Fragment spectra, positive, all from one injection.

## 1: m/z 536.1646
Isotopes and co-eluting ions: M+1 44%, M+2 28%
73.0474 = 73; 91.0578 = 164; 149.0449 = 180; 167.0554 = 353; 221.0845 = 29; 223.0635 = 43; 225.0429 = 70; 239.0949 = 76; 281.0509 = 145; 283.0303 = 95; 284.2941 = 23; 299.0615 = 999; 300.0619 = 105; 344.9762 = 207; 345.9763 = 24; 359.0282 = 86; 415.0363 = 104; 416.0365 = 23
Unknown. Retention 216 s. Collision energy 35.

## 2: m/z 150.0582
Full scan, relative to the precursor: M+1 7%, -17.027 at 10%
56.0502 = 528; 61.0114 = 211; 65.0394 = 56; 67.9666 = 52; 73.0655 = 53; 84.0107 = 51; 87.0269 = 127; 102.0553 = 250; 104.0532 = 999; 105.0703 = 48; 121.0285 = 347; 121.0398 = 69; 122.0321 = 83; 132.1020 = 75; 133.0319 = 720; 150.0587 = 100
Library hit: Methionine; C5H11NO2S; [M+H]+; CSCCC(N)C(=O)O. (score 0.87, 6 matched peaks). Retention 216 s. Collision energy 35.

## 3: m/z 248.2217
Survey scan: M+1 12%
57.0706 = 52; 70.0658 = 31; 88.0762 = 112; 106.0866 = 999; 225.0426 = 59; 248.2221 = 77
Peaks explained: 106.0866 C4H12NO2+, 88.0762 C4H10NO+, 57.0706 C4H9+. Ion formula C13H30NO3+; adduct and structure open. Retention 217 s. Collision energy 35.

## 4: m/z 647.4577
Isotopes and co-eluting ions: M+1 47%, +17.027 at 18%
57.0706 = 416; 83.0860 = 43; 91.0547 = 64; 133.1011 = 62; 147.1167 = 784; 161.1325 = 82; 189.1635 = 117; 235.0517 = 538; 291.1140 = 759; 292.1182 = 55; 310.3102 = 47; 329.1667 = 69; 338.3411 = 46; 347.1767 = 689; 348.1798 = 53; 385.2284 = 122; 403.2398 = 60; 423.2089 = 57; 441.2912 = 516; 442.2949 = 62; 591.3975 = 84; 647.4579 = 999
Assigned ions: 347.1767 C20H28O3P+, 291.1140 C16H20O3P+, 235.0517 C12H12O3P+, 147.1167 C11H15+. Likely formula C42H63O3P ([M+H]+, ion C42H64O3P+). Retention 217 s. Collision energy 35.
Ranked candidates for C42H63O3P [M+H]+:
  Irgafos 168, CC(C)(C)c1ccc(OP(Oc2ccc(C(C)(C)C)cc2C(C)(C)C)Oc2ccc(C(C)(C)C)cc2C(C)(C)C)c(C(C)(C)C)c1: 0.30
  tris(3,5-ditert-butylphenyl) phosphite, CC(C)(C)c1cc(OP(Oc2cc(C(C)(C)C)cc(C(C)(C)C)c2)Oc2cc(C(C)(C)C)cc(C(C)(C)C)c2)cc(C(C)(C)C)c1: 0.07
  other: 0.63

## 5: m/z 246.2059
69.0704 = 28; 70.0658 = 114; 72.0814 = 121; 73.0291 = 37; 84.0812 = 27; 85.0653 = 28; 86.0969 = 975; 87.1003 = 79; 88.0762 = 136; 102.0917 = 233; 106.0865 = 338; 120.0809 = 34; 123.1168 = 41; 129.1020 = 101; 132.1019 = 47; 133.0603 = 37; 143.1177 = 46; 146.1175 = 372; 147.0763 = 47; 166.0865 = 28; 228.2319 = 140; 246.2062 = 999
Fragment formulas: 146.1175 C7H16NO2+, 106.0865 C4H12NO2+, 102.0917 C5H12NO+, 86.0969 C5H12N+. Ion formula C13H28NO3+; adduct and structure open. Retention 219 s. Collision energy 35.

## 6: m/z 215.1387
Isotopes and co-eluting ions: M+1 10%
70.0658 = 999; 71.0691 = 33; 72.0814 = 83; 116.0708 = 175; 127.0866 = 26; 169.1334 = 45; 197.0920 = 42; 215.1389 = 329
Ion formula C10H19N2O3+; adduct and structure open. Likely class: Carboxylic acids and derivatives. Retention 219 s. Collision energy 35.

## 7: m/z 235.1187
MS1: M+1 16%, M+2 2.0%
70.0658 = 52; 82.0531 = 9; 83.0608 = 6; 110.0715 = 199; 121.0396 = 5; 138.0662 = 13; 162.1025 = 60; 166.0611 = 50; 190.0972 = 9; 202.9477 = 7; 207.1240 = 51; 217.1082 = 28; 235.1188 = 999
Neutral losses: H2O (water) to 217.1082, CO (carbon monoxide) to 207.1240. Marker ions: 110.0715 histidine immonium, 70.0658 pyrrolinium (proline/pyrrolidine immonium). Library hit: Cyclo(his-pro); C11H14N4O2; [M+H]+; C1CCC2C(=O)NC(Cc3cnc[nH]3)C(=O)N12. No standard was run, so an isomer is possible. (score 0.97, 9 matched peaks). Retention 220 s. Collision energy 35.

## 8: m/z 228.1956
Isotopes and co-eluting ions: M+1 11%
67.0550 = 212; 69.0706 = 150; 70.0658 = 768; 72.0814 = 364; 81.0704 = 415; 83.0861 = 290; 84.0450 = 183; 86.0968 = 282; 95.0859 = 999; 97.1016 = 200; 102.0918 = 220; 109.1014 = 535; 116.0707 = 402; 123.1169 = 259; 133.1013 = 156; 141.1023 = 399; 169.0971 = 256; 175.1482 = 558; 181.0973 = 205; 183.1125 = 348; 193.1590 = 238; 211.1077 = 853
Ion formula C13H26NO2+; adduct and structure open. Retention 220 s. Collision energy 35.

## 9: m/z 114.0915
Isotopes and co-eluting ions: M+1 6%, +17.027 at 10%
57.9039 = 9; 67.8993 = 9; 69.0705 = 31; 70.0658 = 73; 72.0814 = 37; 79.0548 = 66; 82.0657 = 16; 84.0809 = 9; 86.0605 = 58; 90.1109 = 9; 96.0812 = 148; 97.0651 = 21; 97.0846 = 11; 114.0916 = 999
Fragments: 96.0812 C6H10N+, 86.0605 C4H8NO+, 79.0548 C6H7+, 72.0814 C4H10N+, 70.0658 C4H8N+, 69.0705 C5H9+. Ion formula C6H12NO+; adduct and structure open. Retention 220 s. Collision energy 35.

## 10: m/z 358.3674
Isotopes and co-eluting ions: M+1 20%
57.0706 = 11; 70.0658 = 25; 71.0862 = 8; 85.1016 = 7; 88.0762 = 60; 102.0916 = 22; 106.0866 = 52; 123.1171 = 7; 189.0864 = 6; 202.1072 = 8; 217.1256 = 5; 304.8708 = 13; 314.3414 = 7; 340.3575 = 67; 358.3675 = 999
Level 3: related to the [M+H]+ ion of Lauryldiethanolamine, CCCCCCCCCCCCN(CCO)CCO, with +C6H12 (+84.0939 Da). Likely C22H47NO2, observed as [M+H]+. The scaffold is a hypothesis. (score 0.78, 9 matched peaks). Retention 221 s. Collision energy 35.

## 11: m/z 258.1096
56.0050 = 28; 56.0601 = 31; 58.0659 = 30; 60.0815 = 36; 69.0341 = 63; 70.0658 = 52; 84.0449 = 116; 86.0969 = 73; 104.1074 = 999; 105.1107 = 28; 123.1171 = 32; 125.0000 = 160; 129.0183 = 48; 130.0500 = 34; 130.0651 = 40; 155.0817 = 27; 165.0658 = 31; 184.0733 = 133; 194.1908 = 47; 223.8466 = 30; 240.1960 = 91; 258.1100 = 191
Ion formula C8H21NO6P+; adduct and structure open. Retention 221 s. Collision energy 35.

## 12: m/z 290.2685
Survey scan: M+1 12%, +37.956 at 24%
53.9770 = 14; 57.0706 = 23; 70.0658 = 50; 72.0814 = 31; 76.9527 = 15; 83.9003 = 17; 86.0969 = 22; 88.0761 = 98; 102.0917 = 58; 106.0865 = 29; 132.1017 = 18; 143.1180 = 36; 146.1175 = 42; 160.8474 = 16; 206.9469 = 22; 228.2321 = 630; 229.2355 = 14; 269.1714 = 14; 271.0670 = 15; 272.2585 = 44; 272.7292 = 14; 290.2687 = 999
Fragments: 228.2321 C14H30NO+, 102.0917 C5H12NO+, 88.0761 C4H10NO+. Likely formula C16H35NO3 ([M+H]+, ion C16H36NO3+). Retention 222 s. Collision energy 35.
Ranked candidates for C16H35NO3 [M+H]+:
  N,N-bis(2-hydroxyethyl)dodecan-1-amine oxide, CCCCCCCCCCCC[N+]([O-])(CCO)CCO: 0.23
  2-[decyl-[2-(2-hydroxyethoxy)ethyl]amino]ethanol, CCCCCCCCCCN(CCO)CCOCCO: 0.21
  1-[bis(2-hydroxyethyl)amino]dodecan-2-ol, CCCCCCCCCCC(O)CN(CCO)CCO: 0.05
  other: 0.51

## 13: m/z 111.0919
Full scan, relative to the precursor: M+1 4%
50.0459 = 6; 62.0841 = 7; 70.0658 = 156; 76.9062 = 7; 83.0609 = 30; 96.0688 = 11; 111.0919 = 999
Ion formula C6H11N2+; adduct and structure open. Retention 222 s. Collision energy 35.

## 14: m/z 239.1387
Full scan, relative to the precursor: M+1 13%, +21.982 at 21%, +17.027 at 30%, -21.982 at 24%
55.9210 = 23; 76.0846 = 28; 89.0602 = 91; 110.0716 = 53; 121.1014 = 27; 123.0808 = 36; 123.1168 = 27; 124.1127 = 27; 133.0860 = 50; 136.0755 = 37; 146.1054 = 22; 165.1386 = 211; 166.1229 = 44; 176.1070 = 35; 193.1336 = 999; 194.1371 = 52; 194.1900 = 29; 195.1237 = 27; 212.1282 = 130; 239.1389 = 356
Fragments: 212.1282 C11H18NO3+, 193.1336 C11H17N2O+, 165.1386 C10H17N2+. Ion formula C12H19N2O3+; adduct and structure open. Retention 223 s. Collision energy 35.

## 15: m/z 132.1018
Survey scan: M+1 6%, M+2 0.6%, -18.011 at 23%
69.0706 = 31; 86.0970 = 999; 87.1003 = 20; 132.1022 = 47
Likely formula C6H13NO2 ([M+H]+, ion C6H14NO2+). Retention 223 s. Collision energy 35.
Ranked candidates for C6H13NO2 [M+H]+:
  Leucine, CC(C)CC(N)C(=O)O: 0.12
  Isoleucine, CCC(C)C(N)C(=O)O: 0.06
  other: 0.82

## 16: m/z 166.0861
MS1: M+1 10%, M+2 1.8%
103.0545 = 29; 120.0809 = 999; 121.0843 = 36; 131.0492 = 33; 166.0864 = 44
Neutral formula C9H11NO2 ([M+H]+); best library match Phenylalanine, SMILES NC(Cc1ccccc1)C(=O)O. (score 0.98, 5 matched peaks). Retention 225 s. Collision energy 35.

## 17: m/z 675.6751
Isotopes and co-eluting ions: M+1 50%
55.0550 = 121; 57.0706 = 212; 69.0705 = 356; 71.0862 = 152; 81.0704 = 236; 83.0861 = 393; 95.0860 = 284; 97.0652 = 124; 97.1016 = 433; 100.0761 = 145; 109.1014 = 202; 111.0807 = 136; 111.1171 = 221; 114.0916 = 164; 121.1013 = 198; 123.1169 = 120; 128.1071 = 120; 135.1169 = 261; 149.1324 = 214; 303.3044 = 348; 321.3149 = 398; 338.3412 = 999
Main product ions: 338.3412 C22H44NO+, 321.3149 C22H41O+, 97.1016 C7H13+, 83.0861 C6H11+. Ion formula C44H87N2O2+; adduct and structure open. Retention 225 s. Collision energy 35.

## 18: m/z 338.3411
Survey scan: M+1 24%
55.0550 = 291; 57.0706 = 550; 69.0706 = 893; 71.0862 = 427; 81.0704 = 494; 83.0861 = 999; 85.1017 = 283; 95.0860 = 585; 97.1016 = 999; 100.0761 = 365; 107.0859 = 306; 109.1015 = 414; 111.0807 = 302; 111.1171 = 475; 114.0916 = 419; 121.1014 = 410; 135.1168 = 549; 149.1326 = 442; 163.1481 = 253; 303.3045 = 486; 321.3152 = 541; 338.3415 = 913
Ion formula C22H44NO+; adduct and structure open. Possibly formed in the source. Retention 226 s. Collision energy 35.

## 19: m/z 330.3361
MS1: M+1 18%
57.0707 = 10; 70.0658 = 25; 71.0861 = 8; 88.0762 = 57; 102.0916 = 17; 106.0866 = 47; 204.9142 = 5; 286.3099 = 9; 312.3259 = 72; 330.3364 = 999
Level 3: related to the [M+H]+ ion of Lauryldiethanolamine, CCCCCCCCCCCCN(CCO)CCO, with +C4H8 (+56.0626 Da). Ion C20H44NO2+, neutral C20H43NO2. Suggests C4H8 more (longer chain). The link is tentative. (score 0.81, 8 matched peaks). Retention 227 s. Collision energy 35.

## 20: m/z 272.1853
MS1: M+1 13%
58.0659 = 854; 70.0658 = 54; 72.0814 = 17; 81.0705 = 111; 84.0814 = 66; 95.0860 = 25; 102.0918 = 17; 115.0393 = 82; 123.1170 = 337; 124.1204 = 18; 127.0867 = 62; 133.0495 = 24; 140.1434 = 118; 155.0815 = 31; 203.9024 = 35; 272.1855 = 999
Likely formula C14H25NO4 ([M+H]+, ion C14H26NO4+). Retention 227 s. Collision energy 35.
Ranked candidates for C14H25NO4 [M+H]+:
  COC(=O)CCC(=O)OC1CC(C)(C)NC(C)(C)C1: 0.25
  CC1(C)CC(OC(=O)CCCC(=O)O)CC(C)(C)N1: 0.23
  CC(CC(=O)OC1CC(C)(C)NC(C)(C)C1)C(=O)O: 0.04
  other: 0.48

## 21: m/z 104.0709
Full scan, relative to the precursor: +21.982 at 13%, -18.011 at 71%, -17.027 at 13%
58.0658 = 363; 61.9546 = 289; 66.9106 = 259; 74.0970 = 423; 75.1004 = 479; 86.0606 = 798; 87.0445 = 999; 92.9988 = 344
Fragments: 87.0445 C4H7O2+, 86.0606 C4H8NO+. Likely formula C4H9NO2 ([M+H]+, ion C4H10NO2+). Retention 227 s. Collision energy 35.
Ranked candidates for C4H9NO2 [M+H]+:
  3-aminoisobutanoic acid, CC(CN)C(=O)O: 0.30
  gamma-Aminobutyric acid, NCCCC(=O)O: 0.08
  other: 0.62

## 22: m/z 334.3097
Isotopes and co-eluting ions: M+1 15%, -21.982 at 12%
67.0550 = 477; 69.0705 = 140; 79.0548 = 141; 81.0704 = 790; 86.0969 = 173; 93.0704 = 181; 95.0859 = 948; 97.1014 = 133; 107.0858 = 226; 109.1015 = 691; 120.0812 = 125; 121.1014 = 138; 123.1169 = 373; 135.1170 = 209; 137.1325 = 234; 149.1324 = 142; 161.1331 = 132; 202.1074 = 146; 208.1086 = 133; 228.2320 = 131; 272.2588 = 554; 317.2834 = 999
Peaks explained: 317.2834 C22H37O+, 95.0859 C7H11+, 81.0704 C6H9+. Ion formula C22H40NO+; adduct and structure open. Retention 227 s. Collision energy 35.

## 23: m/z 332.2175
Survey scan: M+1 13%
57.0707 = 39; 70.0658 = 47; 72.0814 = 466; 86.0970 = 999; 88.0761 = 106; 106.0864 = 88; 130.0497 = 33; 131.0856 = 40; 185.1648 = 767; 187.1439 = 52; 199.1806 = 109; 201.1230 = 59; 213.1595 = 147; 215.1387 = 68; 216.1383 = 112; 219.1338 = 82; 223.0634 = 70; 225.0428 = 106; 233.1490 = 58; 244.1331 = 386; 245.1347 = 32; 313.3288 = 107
Likely formula C15H29N3O5 ([M+H]+, ion C15H30N3O5+). Retention 228 s. Collision energy 35.

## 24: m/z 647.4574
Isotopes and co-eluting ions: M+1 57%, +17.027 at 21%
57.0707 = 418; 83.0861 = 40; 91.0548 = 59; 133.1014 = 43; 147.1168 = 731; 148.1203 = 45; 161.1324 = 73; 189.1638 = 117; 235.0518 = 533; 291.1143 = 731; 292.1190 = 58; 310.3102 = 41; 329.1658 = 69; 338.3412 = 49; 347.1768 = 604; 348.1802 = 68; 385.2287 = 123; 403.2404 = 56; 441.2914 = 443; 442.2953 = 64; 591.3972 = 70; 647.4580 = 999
Likely formula C42H63O3P ([M+H]+, ion C42H64O3P+). Likely class: Benzene and substituted derivatives. Retention 228 s. Collision energy 35.
Ranked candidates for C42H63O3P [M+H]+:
  Irgafos 168, CC(C)(C)c1ccc(OP(Oc2ccc(C(C)(C)C)cc2C(C)(C)C)Oc2ccc(C(C)(C)C)cc2C(C)(C)C)c(C(C)(C)C)c1: 0.30
  tris(3,5-ditert-butylphenyl) phosphite, CC(C)(C)c1cc(OP(Oc2cc(C(C)(C)C)cc(C(C)(C)C)c2)Oc2cc(C(C)(C)C)cc(C(C)(C)C)c2)cc(C(C)(C)C)c1: 0.07
  other: 0.63

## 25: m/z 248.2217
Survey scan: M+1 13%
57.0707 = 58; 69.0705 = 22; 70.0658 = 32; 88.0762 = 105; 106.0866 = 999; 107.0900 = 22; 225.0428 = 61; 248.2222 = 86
Fragments: 106.0866 C4H12NO2+, 88.0762 C4H10NO+, 57.0707 C4H9+. Ion formula C13H30NO3+; adduct and structure open. Likely class: Organonitrogen compounds. Retention 228 s. Collision energy 35.

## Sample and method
Organism or sample type: Bacteroides fragilis
Mass spectrometer: Thermo Q-Exactive HF
Study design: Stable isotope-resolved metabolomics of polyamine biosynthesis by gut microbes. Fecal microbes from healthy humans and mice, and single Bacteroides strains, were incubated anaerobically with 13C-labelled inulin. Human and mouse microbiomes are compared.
Strain: ATCC 25285
Material: microbial cells
Time: 24 h
Method: HILIC-HRMS
Treatment: 13C-labelled inulin tracer
Title: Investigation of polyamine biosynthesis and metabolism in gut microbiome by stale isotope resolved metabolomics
